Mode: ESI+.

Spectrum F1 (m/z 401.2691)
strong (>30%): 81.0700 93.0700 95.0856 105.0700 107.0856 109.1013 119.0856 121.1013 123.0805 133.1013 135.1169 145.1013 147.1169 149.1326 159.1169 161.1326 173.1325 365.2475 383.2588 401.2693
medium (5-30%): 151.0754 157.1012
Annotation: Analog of terpestacin (CC1=CCC2(C)C(=O)C(=O)C(=C(C)CO)C2CCC(C)C(O)CCC(C)=CCC1); mass difference -2.0157, -H2. Ion C25H37O4+, neutral C25H36O4. Probably two fewer hydrogens (one more ring or double bond); the site is not known. The formula is firmer than the structure. Retention time: 4.1 min.
Annotated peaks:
- 401.2693 precursor
- 383.2588 C25H35O3+
- 365.2475 C25H33O2+
- 173.1325 C13H17+
- 161.1326 C12H17+
- 159.1169 C12H15+
- 157.1012 C12H13+
- 151.0754 C9H11O2+
- 149.1326 C11H17+
- 147.1169 C11H15+
- 145.1013 C11H13+
- 135.1169 C10H15+
- 123.0805 C8H11O+
- 119.0856 C9H11+
- 109.1013 C8H13+
- 107.0856 C8H11+
- 105.0700 C8H9+
- 95.0856 C7H11+
- 93.0700 C7H9+
- 81.0700 C6H9+

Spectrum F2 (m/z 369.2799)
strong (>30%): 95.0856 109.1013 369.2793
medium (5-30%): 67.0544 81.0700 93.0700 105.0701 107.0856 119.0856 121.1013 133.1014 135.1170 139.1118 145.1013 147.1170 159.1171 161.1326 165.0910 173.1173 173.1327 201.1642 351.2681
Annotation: The ion is C25H37O2+. Estimated probability 1.00. Retention time: 4.7 min.
Annotated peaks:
- 369.2793 precursor
- 351.2681 C25H35O+
- 201.1642 C15H21+
- 173.1327 C13H17+
- 165.0910 C10H13O2+
- 161.1326 C12H17+
- 159.1171 C12H15+
- 147.1170 C11H15+
- 145.1013 C11H13+
- 139.1118 C9H15O+
- 135.1170 C10H15+
- 119.0856 C9H11+
- 109.1013 C8H13+
- 107.0856 C8H11+
- 105.0701 C8H9+
- 95.0856 C7H11+
- 93.0700 C7H9+
- 81.0700 C6H9+
- 67.0544 C5H7+

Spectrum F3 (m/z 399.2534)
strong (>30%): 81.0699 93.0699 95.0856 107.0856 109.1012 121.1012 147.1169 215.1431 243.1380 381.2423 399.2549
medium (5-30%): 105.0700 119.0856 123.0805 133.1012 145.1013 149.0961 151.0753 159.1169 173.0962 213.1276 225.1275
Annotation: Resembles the [M+H-H2O]+ spectrum of Iloprost (CC#CCC(C)C(O)C=CC1C(O)CC2CC(=CCCCC(=O)O)CC21, m/z 343.2268); the precursor differs by +C3H4O. Ion formula C25H35O4+. The scaffold is a hypothesis. Retention time: 4.6 min.
Annotated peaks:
- 399.2549 precursor
- 381.2423 C25H33O3+
- 243.1380 C16H19O2+
- 225.1275 C16H17O+
- 215.1431 C15H19O+
- 213.1276 C15H17O+
- 173.0962 C12H13O+
- 159.1169 C12H15+
- 149.0961 C10H13O+
- 147.1169 C11H15+
- 145.1013 C11H13+
- 123.0805 C8H11O+
- 119.0856 C9H11+
- 109.1012 C8H13+
- 107.0856 C8H11+
- 105.0700 C8H9+
- 95.0856 C7H11+
- 93.0699 C7H9+
- 81.0699 C6H9+

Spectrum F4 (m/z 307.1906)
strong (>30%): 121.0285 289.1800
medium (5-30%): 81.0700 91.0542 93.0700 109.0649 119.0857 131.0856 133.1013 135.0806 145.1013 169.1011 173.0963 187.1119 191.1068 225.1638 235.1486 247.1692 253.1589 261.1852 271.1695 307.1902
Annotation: The ion is C18H27O4+. Estimated probability 0.99. Retention time: 4.5 min.
Annotated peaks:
- 307.1902 precursor
- 289.1800 C18H25O3+
- 271.1695 C18H23O2+
- 261.1852 C17H25O2+
- 253.1589 C18H21O+
- 247.1692 C16H23O2+
- 235.1486 C18H19+
- 225.1638 C17H21+
- 191.1068 C12H15O2+
- 187.1119 C13H15O+
- 173.0963 C12H13O+
- 145.1013 C11H13+
- 135.0806 C9H11O+
- 131.0856 C10H11+
- 121.0285 C7H5O2+
- 119.0857 C9H11+
- 109.0649 C7H9O+
- 93.0700 C7H9+
- 91.0542 C7H7+
- 81.0700 C6H9+

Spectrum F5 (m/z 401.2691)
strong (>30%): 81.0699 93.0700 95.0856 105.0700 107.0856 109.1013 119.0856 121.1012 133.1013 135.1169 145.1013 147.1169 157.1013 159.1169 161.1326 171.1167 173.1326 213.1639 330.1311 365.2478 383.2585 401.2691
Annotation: Level 3: related to the [M+H]+ ion of terpestacin, CC1=CCC2(C)C(=O)C(=O)C(=C(C)CO)C2CCC(C)C(O)CCC(C)=CCC1, with -H2 (-2.0157 Da). That gives C25H36O4 ([M+H]+). Reads as two fewer hydrogens (one more ring or double bond). Treat the relationship as a lead only. Retention time: 4.3 min.
Annotated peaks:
- 401.2691 precursor
- 383.2585 C25H35O3+
- 365.2478 C25H33O2+
- 173.1326 C13H17+
- 171.1167 C13H15+
- 161.1326 C12H17+
- 159.1169 C12H15+
- 157.1013 C12H13+
- 147.1169 C11H15+
- 145.1013 C11H13+
- 135.1169 C10H15+
- 119.0856 C9H11+
- 109.1013 C8H13+
- 107.0856 C8H11+
- 105.0700 C8H9+
- 95.0856 C7H11+
- 93.0700 C7H9+
- 81.0699 C6H9+

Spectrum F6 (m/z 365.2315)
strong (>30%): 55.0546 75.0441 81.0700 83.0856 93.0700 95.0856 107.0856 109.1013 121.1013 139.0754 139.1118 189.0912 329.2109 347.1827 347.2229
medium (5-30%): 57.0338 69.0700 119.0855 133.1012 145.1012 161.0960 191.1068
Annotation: Tentative composition C21H33O5+. Estimated probability 0.68. Retention time: 4.3 min.
Annotated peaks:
- 347.2229 C21H31O4+
- 329.2109 C21H29O3+
- 191.1068 C12H15O2+
- 189.0912 C12H13O2+
- 161.0960 C11H13O+
- 145.1012 C11H13+
- 139.1118 C9H15O+
- 139.0754 C8H11O2+
- 119.0855 C9H11+
- 109.1013 C8H13+
- 107.0856 C8H11+
- 95.0856 C7H11+
- 93.0700 C7H9+
- 83.0856 C6H11+
- 81.0700 C6H9+
- 75.0441 C3H7O2+
- 69.0700 C5H9+
- 57.0338 C3H5O+
- 55.0546 C4H7+

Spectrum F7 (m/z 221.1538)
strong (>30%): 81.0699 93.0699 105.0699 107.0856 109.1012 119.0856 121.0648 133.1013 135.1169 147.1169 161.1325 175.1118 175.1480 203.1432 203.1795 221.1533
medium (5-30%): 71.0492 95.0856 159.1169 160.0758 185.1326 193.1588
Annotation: The ion is C14H21O2+. Estimated probability 1.00. Retention time: 4.3 min.
Annotated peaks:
- 221.1533 precursor
- 203.1432 C14H19O+
- 193.1588 C13H21O+
- 185.1326 C14H17+
- 175.1480 C13H19+
- 175.1118 C12H15O+
- 161.1325 C12H17+
- 159.1169 C12H15+
- 147.1169 C11H15+
- 135.1169 C10H15+
- 121.0648 C8H9O+
- 119.0856 C9H11+
- 109.1012 C8H13+
- 107.0856 C8H11+
- 105.0699 C8H9+
- 95.0856 C7H11+
- 93.0699 C7H9+
- 81.0699 C6H9+
- 71.0492 C4H7O+

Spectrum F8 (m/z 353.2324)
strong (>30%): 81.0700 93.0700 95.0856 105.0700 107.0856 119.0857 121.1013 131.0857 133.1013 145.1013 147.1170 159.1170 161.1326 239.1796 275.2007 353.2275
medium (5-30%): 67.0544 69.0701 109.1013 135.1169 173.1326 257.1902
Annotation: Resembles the [M+H-H2O]+ spectrum of FA 18:2;O3 (m/z 311.2217); the precursor differs by +C2H2O. Ion formula C20H33O5+. Most simply an acetyl group added, position undetermined. The formula is firmer than the structure. Retention time: 4.5 min.
Annotated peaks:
- 275.2007 C18H27O2+
- 257.1902 C18H25O+
- 239.1796 C18H23+
- 173.1326 C13H17+
- 161.1326 C12H17+
- 159.1170 C12H15+
- 147.1170 C11H15+
- 145.1013 C11H13+
- 135.1169 C10H15+
- 131.0857 C10H11+
- 119.0857 C9H11+
- 109.1013 C8H13+
- 107.0856 C8H11+
- 105.0700 C8H9+
- 95.0856 C7H11+
- 93.0700 C7H9+
- 81.0700 C6H9+
- 69.0701 C5H9+
- 67.0544 C5H7+

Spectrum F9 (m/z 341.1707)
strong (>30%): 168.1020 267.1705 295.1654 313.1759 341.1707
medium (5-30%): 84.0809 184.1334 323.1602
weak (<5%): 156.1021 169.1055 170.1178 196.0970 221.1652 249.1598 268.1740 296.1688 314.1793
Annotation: C16H25N2O6+; most likely C16H24N2O6 as [M+H]+. No structure assigned. Estimated probability 0.87. Retention time: 4.2 min.
Annotated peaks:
- 341.1707 precursor
- 323.1602 C16H23N2O5+
- 313.1759 C15H25N2O5+
- 295.1654 C15H23N2O4+
- 267.1705 C14H23N2O3+
- 249.1598 C14H21N2O2+
- 221.1652 C13H21N2O+
- 196.0970 C10H14NO3+
- 184.1334 C10H18NO2+
- 170.1178 C9H16NO2+
- 168.1020 C9H14NO2+
- 84.0809 C5H10N+

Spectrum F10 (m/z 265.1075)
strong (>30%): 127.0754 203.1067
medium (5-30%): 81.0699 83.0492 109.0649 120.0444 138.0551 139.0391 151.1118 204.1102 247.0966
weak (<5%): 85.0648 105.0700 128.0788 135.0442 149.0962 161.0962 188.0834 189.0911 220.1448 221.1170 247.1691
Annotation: The ion is C14H17O5+. Estimated probability 0.98. Retention time: 4.2 min.
Annotated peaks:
- 247.0966 C14H15O4+
- 203.1067 C13H15O2+
- 161.0962 C11H13O+
- 151.1118 C10H15O+
- 139.0391 C7H7O3+
- 127.0754 C7H11O2+
- 109.0649 C7H9O+
- 83.0492 C5H7O+
- 81.0699 C6H9+

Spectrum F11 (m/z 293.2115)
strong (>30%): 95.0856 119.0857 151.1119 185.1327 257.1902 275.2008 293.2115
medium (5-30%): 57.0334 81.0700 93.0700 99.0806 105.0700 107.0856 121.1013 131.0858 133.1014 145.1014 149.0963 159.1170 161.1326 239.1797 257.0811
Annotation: The ion is C18H29O3+. Estimated probability 1.00. Retention time: 4.7 min.
Annotated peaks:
- 293.2115 precursor
- 275.2008 C18H27O2+
- 257.1902 C18H25O+
- 239.1797 C18H23+
- 161.1326 C12H17+
- 159.1170 C12H15+
- 151.1119 C10H15O+
- 149.0963 C10H13O+
- 145.1014 C11H13+
- 131.0858 C10H11+
- 119.0857 C9H11+
- 107.0856 C8H11+
- 105.0700 C8H9+
- 99.0806 C6H11O+
- 95.0856 C7H11+
- 93.0700 C7H9+
- 81.0700 C6H9+
- 57.0334 C3H5O+

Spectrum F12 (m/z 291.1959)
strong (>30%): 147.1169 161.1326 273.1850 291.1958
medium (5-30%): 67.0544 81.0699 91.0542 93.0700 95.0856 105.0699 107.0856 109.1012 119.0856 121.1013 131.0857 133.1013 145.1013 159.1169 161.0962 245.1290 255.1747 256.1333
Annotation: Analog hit: FA 18:2;O3 | [M+H-2H2O]+ | delta -2.0157 | -H2. That gives C18H27O3+. The formula is firmer than the structure. Retention time: 4.3 min.
Annotated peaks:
- 291.1958 precursor
- 273.1850 C18H25O2+
- 255.1747 C18H23O+
- 161.1326 C12H17+
- 161.0962 C11H13O+
- 159.1169 C12H15+
- 147.1169 C11H15+
- 145.1013 C11H13+
- 131.0857 C10H11+
- 119.0856 C9H11+
- 109.1012 C8H13+
- 107.0856 C8H11+
- 105.0699 C8H9+
- 95.0856 C7H11+
- 93.0700 C7H9+
- 91.0542 C7H7+
- 81.0699 C6H9+
- 67.0544 C5H7+

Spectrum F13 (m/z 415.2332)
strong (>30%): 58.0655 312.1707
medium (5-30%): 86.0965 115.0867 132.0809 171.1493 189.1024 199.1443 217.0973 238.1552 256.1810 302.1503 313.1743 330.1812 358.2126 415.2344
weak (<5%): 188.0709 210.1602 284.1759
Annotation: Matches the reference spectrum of Tentoxin. Formula C22H30N4O4, ion [M+H]+, structure CC1C(=O)NC(CC(C)C)C(=O)N(C)C(=Cc2ccccc2)C(=O)NCC(=O)N1C. A positional isomer or stereoisomer could give the same spectrum. Retention time: 4.5 min.
Annotated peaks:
- 415.2344 precursor
- 358.2126 C20H28N3O3+
- 330.1812 C18H24N3O3+
- 312.1707 C18H22N3O2+
- 302.1503 C16H20N3O3+
- 284.1759 C17H22N3O+
- 256.1810 C16H22N3+
- 238.1552 C12H20N3O2+
- 217.0973 C12H13N2O2+
- 210.1602 C11H20N3O+
- 199.1443 C10H19N2O2+
- 189.1024 C11H13N2O+
- 188.0709 C11H10NO2+
- 171.1493 C9H19N2O+
- 132.0809 C9H10N+
- 115.0867 C5H11N2O+
- 86.0965 C5H12N+
- 58.0655 C3H8N+

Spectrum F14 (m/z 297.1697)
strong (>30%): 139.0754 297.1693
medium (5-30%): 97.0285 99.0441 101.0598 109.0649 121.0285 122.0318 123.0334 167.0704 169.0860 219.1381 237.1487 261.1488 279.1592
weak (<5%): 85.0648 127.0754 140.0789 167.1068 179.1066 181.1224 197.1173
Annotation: The ion is C16H25O5+. Estimated probability 0.98. Retention time: 4.3 min.
Annotated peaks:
- 297.1693 precursor
- 279.1592 C16H23O4+
- 261.1488 C16H21O3+
- 237.1487 C14H21O3+
- 219.1381 C14H19O2+
- 197.1173 C11H17O3+
- 181.1224 C11H17O2+
- 169.0860 C9H13O3+
- 167.0704 C9H11O3+
- 139.0754 C8H11O2+
- 127.0754 C7H11O2+
- 121.0285 C7H5O2+
- 109.0649 C7H9O+
- 101.0598 C5H9O2+
- 99.0441 C5H7O2+
- 97.0285 C5H5O2+
- 85.0648 C5H9O+

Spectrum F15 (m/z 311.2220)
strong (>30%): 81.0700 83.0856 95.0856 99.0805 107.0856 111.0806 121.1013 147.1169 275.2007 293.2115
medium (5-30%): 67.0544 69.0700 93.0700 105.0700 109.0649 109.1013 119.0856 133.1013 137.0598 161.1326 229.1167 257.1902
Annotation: The ion is C18H31O4+. Estimated probability 1.00. Retention time: 4.4 min.
Annotated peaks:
- 293.2115 C18H29O3+
- 275.2007 C18H27O2+
- 257.1902 C18H25O+
- 161.1326 C12H17+
- 147.1169 C11H15+
- 137.0598 C8H9O2+
- 119.0856 C9H11+
- 111.0806 C7H11O+
- 109.1013 C8H13+
- 109.0649 C7H9O+
- 107.0856 C8H11+
- 105.0700 C8H9+
- 99.0805 C6H11O+
- 95.0856 C7H11+
- 93.0700 C7H9+
- 83.0856 C6H11+
- 81.0700 C6H9+
- 69.0700 C5H9+
- 67.0544 C5H7+

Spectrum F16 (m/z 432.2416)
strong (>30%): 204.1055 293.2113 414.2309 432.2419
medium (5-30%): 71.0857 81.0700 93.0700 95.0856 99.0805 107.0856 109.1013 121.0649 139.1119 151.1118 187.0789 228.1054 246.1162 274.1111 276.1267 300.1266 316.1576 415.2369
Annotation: C21H38NO6S+; most likely C21H37NO6S as [M+H]+. No structure assigned. Estimated probability 0.71. Retention time: 4.3 min.
Annotated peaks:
- 432.2419 precursor
- 414.2309 C21H36NO5S+
- 316.1576 C15H26NO4S+
- 300.1266 C14H22NO4S+
- 293.2113 C18H29O3+
- 276.1267 C12H22NO4S+
- 274.1111 C12H20NO4S+
- 246.1162 C11H20NO3S+
- 228.1054 C11H18NO2S+
- 204.1055 C9H18NO2S+
- 187.0789 C9H15O2S+
- 151.1118 C10H15O+
- 139.1119 C9H15O+
- 121.0649 C8H9O+
- 109.1013 C8H13+
- 107.0856 C8H11+
- 99.0805 C6H11O+
- 95.0856 C7H11+
- 93.0700 C7H9+
- 81.0700 C6H9+
- 71.0857 C5H11+

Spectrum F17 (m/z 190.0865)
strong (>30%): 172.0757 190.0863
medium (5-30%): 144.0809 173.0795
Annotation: The ion is C11H12NO2+. Estimated probability 1.00. Retention time: 4.5 min.
Annotated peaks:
- 190.0863 precursor
- 172.0757 C11H10NO+
- 144.0809 C10H10N+

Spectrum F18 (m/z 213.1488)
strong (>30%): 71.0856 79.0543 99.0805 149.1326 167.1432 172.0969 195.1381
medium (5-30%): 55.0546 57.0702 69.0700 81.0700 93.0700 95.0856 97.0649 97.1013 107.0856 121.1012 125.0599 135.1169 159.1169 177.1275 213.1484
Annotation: C12H21O3+; most likely C12H20O3 as [M+H]+. No structure assigned. Estimated probability 0.79. Retention time: 4.1 min.
Annotated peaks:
- 213.1484 precursor
- 195.1381 C12H19O2+
- 177.1275 C12H17O+
- 167.1432 C11H19O+
- 159.1169 C12H15+
- 149.1326 C11H17+
- 135.1169 C10H15+
- 125.0599 C7H9O2+
- 107.0856 C8H11+
- 99.0805 C6H11O+
- 97.1013 C7H13+
- 97.0649 C6H9O+
- 95.0856 C7H11+
- 93.0700 C7H9+
- 81.0700 C6H9+
- 79.0543 C6H7+
- 71.0856 C5H11+
- 69.0700 C5H9+
- 57.0702 C4H9+
- 55.0546 C4H7+

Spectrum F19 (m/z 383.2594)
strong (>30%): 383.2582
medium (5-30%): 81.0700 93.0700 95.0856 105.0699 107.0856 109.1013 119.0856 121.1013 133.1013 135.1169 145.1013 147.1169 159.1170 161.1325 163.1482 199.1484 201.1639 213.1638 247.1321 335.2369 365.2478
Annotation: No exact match. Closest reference: terpestacin, CC1=CCC2(C)C(=O)C(O)=C(C(C)CO)C2CC=C(C)C(O)CCC(C)=CCC1 ([M+H-H2O]+ 385.2737), shifted by -2.0157 (-H2). That gives C25H35O3+. The link is tentative. Retention time: 4.6 min.
Annotated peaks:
- 383.2582 precursor
- 365.2478 C25H33O2+
- 213.1638 C16H21+
- 201.1639 C15H21+
- 199.1484 C15H19+
- 163.1482 C12H19+
- 161.1325 C12H17+
- 159.1170 C12H15+
- 147.1169 C11H15+
- 145.1013 C11H13+
- 135.1169 C10H15+
- 119.0856 C9H11+
- 109.1013 C8H13+
- 107.0856 C8H11+
- 105.0699 C8H9+
- 95.0856 C7H11+
- 93.0700 C7H9+
- 81.0700 C6H9+

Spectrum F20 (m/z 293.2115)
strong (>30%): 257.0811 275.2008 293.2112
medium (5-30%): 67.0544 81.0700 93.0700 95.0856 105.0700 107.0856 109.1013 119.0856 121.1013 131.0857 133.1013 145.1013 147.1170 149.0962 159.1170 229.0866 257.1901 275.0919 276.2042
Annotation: The ion is C18H29O3+. Estimated probability 1.00. Retention time: 4.1 min.
Annotated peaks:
- 293.2112 precursor
- 275.2008 C18H27O2+
- 257.1901 C18H25O+
- 159.1170 C12H15+
- 149.0962 C10H13O+
- 147.1170 C11H15+
- 145.1013 C11H13+
- 131.0857 C10H11+
- 119.0856 C9H11+
- 109.1013 C8H13+
- 107.0856 C8H11+
- 105.0700 C8H9+
- 95.0856 C7H11+
- 93.0700 C7H9+
- 81.0700 C6H9+
- 67.0544 C5H7+

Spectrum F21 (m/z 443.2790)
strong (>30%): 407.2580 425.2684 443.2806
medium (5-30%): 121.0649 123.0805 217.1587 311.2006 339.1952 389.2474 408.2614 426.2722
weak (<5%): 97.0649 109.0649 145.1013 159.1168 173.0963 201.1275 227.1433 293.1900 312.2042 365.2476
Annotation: C27H39O5+; most likely C27H38O5 as [M+H]+. No structure assigned. Estimated probability 0.84. Retention time: 4.3 min.
Possible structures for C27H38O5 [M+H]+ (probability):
- CC1CCC2(OC1)OC1CC3C4CC=C5CC(=O)CCC5(C)C4CC(=O)C3(C)C1(O)C2C: 14%
- not listed: 86%
Annotated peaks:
- 443.2806 precursor
- 425.2684 C27H37O4+
- 407.2580 C27H35O3+
- 389.2474 C27H33O2+
- 365.2476 C25H33O2+
- 339.1952 C22H27O3+
- 311.2006 C21H27O2+
- 293.1900 C21H25O+
- 227.1433 C16H19O+
- 217.1587 C15H21O+
- 123.0805 C8H11O+
- 121.0649 C8H9O+
- 109.0649 C7H9O+
- 97.0649 C6H9O+

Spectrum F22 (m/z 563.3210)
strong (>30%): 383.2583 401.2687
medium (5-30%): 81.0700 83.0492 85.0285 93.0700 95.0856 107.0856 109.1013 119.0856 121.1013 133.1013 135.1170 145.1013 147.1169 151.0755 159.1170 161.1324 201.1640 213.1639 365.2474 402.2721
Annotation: C31H47O9+; most likely C31H46O9 as [M+H]+. No structure assigned. Estimated probability 0.94. Retention time: 4.1 min.
Annotated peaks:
- 401.2687 C25H37O4+
- 383.2583 C25H35O3+
- 365.2474 C25H33O2+
- 213.1639 C16H21+
- 201.1640 C15H21+
- 161.1324 C12H17+
- 159.1170 C12H15+
- 151.0755 C9H11O2+
- 147.1169 C11H15+
- 145.1013 C11H13+
- 135.1170 C10H15+
- 119.0856 C9H11+
- 109.1013 C8H13+
- 107.0856 C8H11+
- 95.0856 C7H11+
- 93.0700 C7H9+
- 85.0285 C4H5O2+
- 83.0492 C5H7O+
- 81.0700 C6H9+

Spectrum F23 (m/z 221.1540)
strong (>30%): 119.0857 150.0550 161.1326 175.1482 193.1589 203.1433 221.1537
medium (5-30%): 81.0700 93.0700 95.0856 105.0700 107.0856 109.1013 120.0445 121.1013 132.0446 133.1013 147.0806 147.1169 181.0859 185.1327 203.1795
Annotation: The ion is C14H21O2+. Estimated probability 1.00. Retention time: 4.4 min.
Annotated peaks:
- 221.1537 precursor
- 203.1433 C14H19O+
- 193.1589 C13H21O+
- 185.1327 C14H17+
- 175.1482 C13H19+
- 161.1326 C12H17+
- 147.1169 C11H15+
- 147.0806 C10H11O+
- 119.0857 C9H11+
- 109.1013 C8H13+
- 107.0856 C8H11+
- 105.0700 C8H9+
- 95.0856 C7H11+
- 93.0700 C7H9+
- 81.0700 C6H9+

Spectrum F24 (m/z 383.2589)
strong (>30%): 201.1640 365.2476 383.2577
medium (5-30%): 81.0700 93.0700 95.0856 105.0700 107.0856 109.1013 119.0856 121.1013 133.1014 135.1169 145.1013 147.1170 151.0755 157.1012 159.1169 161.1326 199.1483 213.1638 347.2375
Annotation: Tentative composition C25H35O3+. Estimated probability 0.81. Retention time: 4.2 min.
Annotated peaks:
- 383.2577 precursor
- 365.2476 C25H33O2+
- 347.2375 C25H31O+
- 213.1638 C16H21+
- 201.1640 C15H21+
- 199.1483 C15H19+
- 161.1326 C12H17+
- 159.1169 C12H15+
- 157.1012 C12H13+
- 151.0755 C9H11O2+
- 147.1170 C11H15+
- 145.1013 C11H13+
- 135.1169 C10H15+
- 119.0856 C9H11+
- 109.1013 C8H13+
- 107.0856 C8H11+
- 105.0700 C8H9+
- 95.0856 C7H11+
- 93.0700 C7H9+
- 81.0700 C6H9+

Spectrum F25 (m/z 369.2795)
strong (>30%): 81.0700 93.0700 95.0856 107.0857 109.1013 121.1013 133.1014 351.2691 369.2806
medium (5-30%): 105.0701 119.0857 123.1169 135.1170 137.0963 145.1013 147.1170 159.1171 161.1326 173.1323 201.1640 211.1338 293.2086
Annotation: The ion is C25H37O2+. Estimated probability 1.00. Retention time: 4.5 min.
Annotated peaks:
- 369.2806 precursor
- 351.2691 C25H35O+
- 201.1640 C15H21+
- 173.1323 C13H17+
- 161.1326 C12H17+
- 159.1171 C12H15+
- 147.1170 C11H15+
- 145.1013 C11H13+
- 137.0963 C9H13O+
- 135.1170 C10H15+
- 119.0857 C9H11+
- 109.1013 C8H13+
- 107.0857 C8H11+
- 105.0701 C8H9+
- 95.0856 C7H11+
- 93.0700 C7H9+
- 81.0700 C6H9+

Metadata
Sample origin: Alternaria
Instrument: Q Exactive
Method: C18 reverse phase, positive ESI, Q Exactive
Time: 3 weeks
Extract: ethyl acetate
Material: fungal culture extract
Study: Chemical and Genetic Fungal Diversity
Tags: LCMS, ALTERNARIA
